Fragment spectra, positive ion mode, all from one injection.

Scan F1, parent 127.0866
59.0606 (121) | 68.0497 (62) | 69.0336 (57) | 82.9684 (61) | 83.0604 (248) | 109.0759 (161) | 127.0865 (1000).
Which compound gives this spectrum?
C6H11N2O+; most likely C6H10N2O as [M+H]+. No structure assigned. Estimated probability 0.74. Elutes at 9.6 min.
Ranked candidates: 2-(3-methylimidazol-3-ium-1-yl)ethanol, C[n+]1ccn(CCO)c1 as [M]+ 0.11; 2,6-dimethyl-4,5-dihydropyrimidin-4-ol, CC1=NC(C)=NC(O)C1 as [M+H]+ 0.03; something else 0.86
Peak formulas, by exact mass: 59.0606 C2H7N2+; 68.0497 C4H6N+; 69.0336 C4H5O+; 83.0604 C4H7N2+; 109.0759 C6H9N2+; 127.0865 C6H11N2O+ precursor

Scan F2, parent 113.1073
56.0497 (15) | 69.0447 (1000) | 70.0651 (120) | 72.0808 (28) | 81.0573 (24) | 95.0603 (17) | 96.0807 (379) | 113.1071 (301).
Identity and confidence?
C6H13N2+; most likely C6H12N2 as [M+H]+. No structure assigned. Estimated probability 0.93. Elutes at 9.6 min.
Peak formulas, by exact mass: 69.0447 C3H5N2+; 70.0651 C4H8N+; 96.0807 C6H10N+; 113.1071 C6H13N2+ precursor

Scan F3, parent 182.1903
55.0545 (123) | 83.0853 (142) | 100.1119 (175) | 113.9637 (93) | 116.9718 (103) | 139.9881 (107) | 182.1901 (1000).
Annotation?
Composition C12H24N+; not identified further. Likely class: Organonitrogen compounds. Estimated probability 0.99. Elutes at 9.6 min.
Peak formulas, by exact mass: 55.0545 C4H7+; 83.0853 C6H11+; 100.1119 C6H14N+; 182.1901 C12H24N+ precursor

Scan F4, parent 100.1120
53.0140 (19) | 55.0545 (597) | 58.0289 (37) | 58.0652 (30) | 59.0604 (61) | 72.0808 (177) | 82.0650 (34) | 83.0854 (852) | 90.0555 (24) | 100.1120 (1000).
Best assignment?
Composition C6H14N+; not identified further. Likely class: Organonitrogen compounds. Possibly formed in the source. Estimated probability 1.00. Elutes at 9.6 min.
Peak formulas, by exact mass: 55.0545 C4H7+; 72.0808 C4H10N+; 83.0854 C6H11+; 100.1120 C6H14N+ precursor

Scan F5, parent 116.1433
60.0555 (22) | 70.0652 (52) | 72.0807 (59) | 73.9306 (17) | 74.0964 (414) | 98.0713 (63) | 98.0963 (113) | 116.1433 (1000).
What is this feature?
C7H18N+; most likely C7H17N as [M+H]+. No structure assigned. Estimated probability 0.96. Elutes at 9.6 min.
Ranked candidates for C7H17N [M+H]+: N,N-diethylpropan-2-amine, CCN(CC)C(C)C 0.10; CCCN(CC)CC 0.06; something else 0.84
Peak formulas, by exact mass: 72.0807 C4H10N+; 74.0964 C4H12N+; 116.1433 C7H18N+ precursor

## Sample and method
Organism or sample type: Mus musculus
Mass spectrometer: Q Exactive
Study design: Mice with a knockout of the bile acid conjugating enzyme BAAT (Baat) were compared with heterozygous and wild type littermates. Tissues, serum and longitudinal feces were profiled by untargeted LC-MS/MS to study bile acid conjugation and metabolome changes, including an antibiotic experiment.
Genotype: Baat knockout
Material: cecum
Extract: 70% methanol
Study: BAAT knockout mouse metabolome
